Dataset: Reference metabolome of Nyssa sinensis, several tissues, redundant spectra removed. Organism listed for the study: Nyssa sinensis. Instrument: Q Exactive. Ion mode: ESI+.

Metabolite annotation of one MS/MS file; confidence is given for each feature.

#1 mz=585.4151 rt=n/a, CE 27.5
* 275.201 : 1.00 <C18H27O2+>
* 133.101 : 0.30 <C10H13+>
* 119.086 : 0.33 <C9H11+>
* 105.070 : 0.45 <C8H9+>
* 95.086 : 0.29 <C7H11+>
* 93.071 : 0.34 <C7H9+>
* 91.055 : 0.43 <C7H7+>
* 81.071 : 0.40 <C6H9+>
* 67.055 : 0.34 <C5H7+>
* 55.055 : 0.32 <C4H7+>
Call: Composition C36H57O6+; not identified further. (p = 0.94)

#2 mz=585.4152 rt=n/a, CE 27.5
* 293.211 : 0.34 <C18H29O3+>
* 275.201 : 1.00 <C18H27O2+>
* 105.070 : 0.34 <C8H9+>
* 93.071 : 0.36 <C7H9+>
* 91.055 : 0.39 <C7H7+>
* 83.086 : 0.33 <C6H11+>
* 81.071 : 0.47 <C6H9+>
* 79.055 : 0.35 <C6H7+>
* 67.055 : 0.34 <C5H7+>
* 55.055 : 0.45 <C4H7+>
Call: Composition C36H57O6+; not identified further. (p = 0.94)

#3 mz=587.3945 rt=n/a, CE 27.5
* 569.384 : 0.58 <C35H53O6+>
* 335.258 : 1.00 <C21H35O3+>
* 309.170 : 0.55 <C17H25O5+>
* 235.133 : 0.89 <C14H19O3+>
* 123.044 : 0.73 <C7H7O2+>
* 95.050 : 0.67 <C6H7O+>
* 93.070 : 0.59 <C7H9+>
* 81.071 : 0.64 <C6H9+>
* 79.055 : 0.60 <C6H7+>
* 67.055 : 0.91 <C5H7+>
Call: Composition C35H55O7+; not identified further. (p = 0.97)

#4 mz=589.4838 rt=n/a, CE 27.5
* 333.242 : 0.52 <C21H33O3+>
* 313.274 : 0.99 <C19H37O3+>
* 259.206 : 1.00 <C18H27O+>
* 119.086 : 0.55 <C9H11+>
* 105.070 : 0.64 <C8H9+>
* 95.086 : 0.51 <C7H11+>
* 93.071 : 0.54 <C7H9+>
* 91.055 : 0.55 <C7H7+>
* 81.071 : 0.57 <C6H9+>
* 57.071 : 0.51 <C4H9+>
Call: C37H65O5+; most likely C37H64O5 as [M+H]+. No structure assigned. Class: Glycerolipids. (p = 0.91)

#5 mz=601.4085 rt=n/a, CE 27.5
* 277.216 : 0.53 <C18H29O2+>
* 179.143 : 1.00 <C12H19O+>
* 107.086 : 0.45 <C8H11+>
* 105.070 : 0.48 <C8H9+>
* 95.086 : 0.47 <C7H11+>
* 93.070 : 0.74 <C7H9+>
* 91.055 : 0.52 <C7H7+>
* 81.071 : 0.80 <C6H9+>
* 79.055 : 0.68 <C6H7+>
* 67.055 : 0.61 <C5H7+>
Call: C36H57O7+ fits the precursor and fragments; [M+H]+ of C36H56O7. Structure not assigned.

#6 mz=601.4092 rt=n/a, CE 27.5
* 291.195 : 0.52 <C18H27O3+>
* 275.201 : 0.45 <C18H27O2+>
* 273.185 : 0.30 <C18H25O2+>
* 119.086 : 0.30 <C9H11+>
* 105.070 : 0.32 <C8H9+>
* 93.071 : 0.28 <C7H9+>
* 91.055 : 0.31 <C7H7+>
* 81.071 : 1.00 <C6H9+>
* 79.055 : 0.43 <C6H7+>
* 67.055 : 0.34 <C5H7+>
Call: Level 4: C36H57O7+.

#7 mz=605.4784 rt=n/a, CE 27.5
* 587.468 : 0.43 <C37H63O5+>
* 313.274 : 0.53 <C19H37O3+>
* 275.201 : 1.00 <C18H27O2+>
* 107.086 : 0.44 <C8H11+>
* 105.070 : 0.37 <C8H9+>
* 91.055 : 0.33 <C7H7+>
* 81.071 : 0.41 <C6H9+>
* 79.055 : 0.45 <C6H7+>
* 67.055 : 0.45 <C5H7+>
* 55.055 : 0.32 <C4H7+>
Call: Composition C37H65O6+; not identified further. (p = 0.92)

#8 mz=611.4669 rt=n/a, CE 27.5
* 611.467 : 1.00 <precursor>
* 131.086 : 0.23 <C10H11+>
* 119.086 : 0.24 <C9H11+>
* 105.070 : 0.31 <C8H9+>
* 95.086 : 0.36 <C7H11+>
* 93.070 : 0.36 <C7H9+>
* 91.055 : 0.31 <C7H7+>
* 81.071 : 0.46 <C6H9+>
* 79.055 : 0.31 <C6H7+>
* 67.055 : 0.50 <C5H7+>
Call: Composition C39H63O5+; not identified further. (p = 0.99)

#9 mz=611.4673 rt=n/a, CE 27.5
* 611.467 : 1.00 <precursor>
* 131.086 : 0.26 <C10H11+>
* 119.086 : 0.31 <C9H11+>
* 105.070 : 0.37 <C8H9+>
* 95.086 : 0.37 <C7H11+>
* 93.070 : 0.43 <C7H9+>
* 91.055 : 0.39 <C7H7+>
* 81.071 : 0.52 <C6H9+>
* 79.055 : 0.40 <C6H7+>
* 67.055 : 0.48 <C5H7+>
Call: Composition C39H63O5+; not identified further. (p = 0.99)

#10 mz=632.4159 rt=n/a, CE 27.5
* 291.196 : 1.00 <C18H27O3+>
* 145.101 : 0.57 <C11H13+>
* 119.086 : 0.66 <C9H11+>
* 107.086 : 0.57 <C8H11+>
* 105.070 : 0.71 <C8H9+>
* 93.071 : 0.58 <C7H9+>
* 91.055 : 0.62 <C7H7+>
* 81.071 : 0.98 <C6H9+>
* 79.055 : 0.65 <C6H7+>
* 67.055 : 0.59 <C5H7+>
Call: C36H58NO8+; most likely C36H54O8 as [M+NH4]+. No structure assigned. (p = 0.92)

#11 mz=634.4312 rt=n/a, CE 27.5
* 293.211 : 0.46 <C18H29O3+>
* 275.201 : 1.00 <C18H27O2+>
* 133.101 : 0.25 <C10H13+>
* 119.086 : 0.32 <C9H11+>
* 105.070 : 0.33 <C8H9+>
* 95.050 : 0.26 <C6H7O+>
* 91.055 : 0.34 <C7H7+>
* 81.071 : 0.45 <C6H9+>
* 79.055 : 0.33 <C6H7+>
* 67.055 : 0.30 <C5H7+>
Call: C36H60NO8+; most likely C36H56O8 as [M+NH4]+. No structure assigned. (p = 0.98)

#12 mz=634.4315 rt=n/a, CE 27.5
* 275.201 : 1.00 <C18H27O2+>
* 119.086 : 0.52 <C9H11+>
* 105.070 : 0.58 <C8H9+>
* 95.086 : 0.43 <C7H11+>
* 93.071 : 0.51 <C7H9+>
* 91.055 : 0.64 <C7H7+>
* 81.071 : 0.99 <C6H9+>
* 79.055 : 0.73 <C6H7+>
* 67.055 : 0.77 <C5H7+>
* 55.055 : 0.56 <C4H7+>
Call: C36H60NO8+; most likely C36H56O8 as [M+NH4]+. No structure assigned. (p = 0.98)

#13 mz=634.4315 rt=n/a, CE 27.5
* 289.180 : 0.87 <C18H25O3+>
* 275.201 : 1.00 <C18H27O2+>
* 133.101 : 0.47 <C10H13+>
* 119.086 : 0.57 <C9H11+>
* 105.070 : 0.66 <C8H9+>
* 93.071 : 0.70 <C7H9+>
* 91.055 : 0.75 <C7H7+>
* 81.071 : 0.86 <C6H9+>
* 79.055 : 0.77 <C6H7+>
* 67.055 : 0.79 <C5H7+>
Call: C36H60NO8+; most likely C36H56O8 as [M+NH4]+. No structure assigned. (p = 0.98)

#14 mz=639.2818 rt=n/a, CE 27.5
* 639.282 : 1.00 <precursor>
* 624.260 : 0.06 <C35H36N4O7+•>
* 621.269 : 0.05
* 579.261 : 0.08 <C34H35N4O5+>
* 477.189 : 0.06
* 464.222 : 0.05 <C31H30NO3+>
* 463.220 : 0.05 <C22H31N4O7+>
* 449.197 : 0.08
* 421.205 : 0.05
* 79.055 : 0.05 <C6H7+>
Call: C36H39N4O7+; most likely C36H38N4O7 as [M+H]+. No structure assigned. Class: Tetrapyrroles and derivatives. (p = 0.95)

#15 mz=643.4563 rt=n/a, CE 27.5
* 625.446 : 0.67 <C39H61O6+>
* 335.258 : 0.36 <C21H35O3+>
* 291.196 : 1.00 <C18H27O3+>
* 95.086 : 0.43 <C7H11+>
* 93.070 : 0.56 <C7H9+>
* 91.055 : 0.37 <C7H7+>
* 81.071 : 0.67 <C6H9+>
* 79.055 : 0.51 <C6H7+>
* 67.055 : 0.60 <C5H7+>
* 55.055 : 0.36 <C4H7+>
Call: Composition C39H63O7+; not identified further. (p = 0.96)

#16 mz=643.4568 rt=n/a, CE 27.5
* 275.201 : 0.45 <C18H27O2+>
* 259.206 : 0.42 <C18H27O+>
* 119.086 : 0.60 <C9H11+>
* 105.070 : 0.69 <C8H9+>
* 95.086 : 0.50 <C7H11+>
* 93.070 : 0.67 <C7H9+>
* 91.055 : 0.74 <C7H7+>
* 81.071 : 1.00 <C6H9+>
* 79.055 : 0.60 <C6H7+>
* 67.055 : 0.73 <C5H7+>
Call: Composition C39H63O7+; not identified further. (p = 0.97)

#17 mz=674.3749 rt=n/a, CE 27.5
* 477.286 : 1.00 <C27H41O7+>
* 459.274 : 0.60
* 267.159 : 0.88 <C15H23O4+>
* 105.070 : 0.43 <C8H9+>
* 93.071 : 0.45 <C7H9+>
* 91.055 : 0.70 <C7H7+>
* 81.071 : 0.51 <C6H9+>
* 81.034 : 0.55 <C5H5O+>
* 79.055 : 0.55 <C6H7+>
* 67.055 : 0.52 <C5H7+>
Call: C33H56NO13+; most likely C33H52O13 as [M+NH4]+. No structure assigned. (p = 0.90)

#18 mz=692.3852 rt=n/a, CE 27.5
* 495.296 : 1.00 <C27H43O8+>
* 301.165 : 0.79 <C15H25O6+>
* 269.175 : 0.79 <C15H25O4+>
* 129.055 : 0.32 <C6H9O3+>
* 107.086 : 0.34 <C8H11+>
* 93.070 : 0.58 <C7H9+>
* 91.055 : 0.35 <C7H7+>
* 81.071 : 0.83 <C6H9+>
* 79.055 : 0.55 <C6H7+>
* 67.055 : 0.66 <C5H7+>
Call: C33H58NO14+; most likely C33H54O14 as [M+NH4]+. No structure assigned. (p = 0.94)

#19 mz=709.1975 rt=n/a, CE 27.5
* 325.071 : 0.19 <C18H13O6+>
* 297.076 : 0.23 <C17H13O5+>
* 279.065 : 0.26 <C17H11O4+>
* 163.039 : 1.00 <C9H7O3+>
* 157.050 : 0.23 <C7H9O4+>
* 139.039 : 0.27 <C7H7O3+>
* 135.044 : 0.18 <C8H7O2+>
* 129.055 : 0.18 <C6H9O3+>
* 111.044 : 0.38 <C6H7O2+>
* 83.050 : 0.29 <C5H7O+>
Call: C32H37O18+; most likely C32H36O18 as [M+H]+. No structure assigned. (p = 0.95).
Candidates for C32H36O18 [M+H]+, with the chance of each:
  O=C(OC1CC(O)(C(=O)O)CC(O)C1O)C1C(C(=O)OC2CC(O)(C(=O)O)CC(O)C2O)C(c2ccc(O)c(O)c2)C1c1ccc(O)c(O)c1: 0.20
  not listed: 0.80

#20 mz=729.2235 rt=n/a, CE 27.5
* 213.076 : 0.20 <C10H13O5+>
* 195.066 : 0.17 <C10H11O4+>
* 177.054 : 0.14 <C10H9O3+>
* 163.039 : 1.00 <C9H7O3+>
* 151.039 : 0.53 <C8H7O3+>
* 147.044 : 0.17 <C9H7O2+>
* 135.045 : 0.17 <C8H7O2+>
* 107.050 : 0.58 <C7H7O+>
* 95.050 : 0.18 <C6H7O+>
* 79.055 : 0.12 <C6H7+>
Call: Tentative composition C32H41O19+. (p = 0.81)
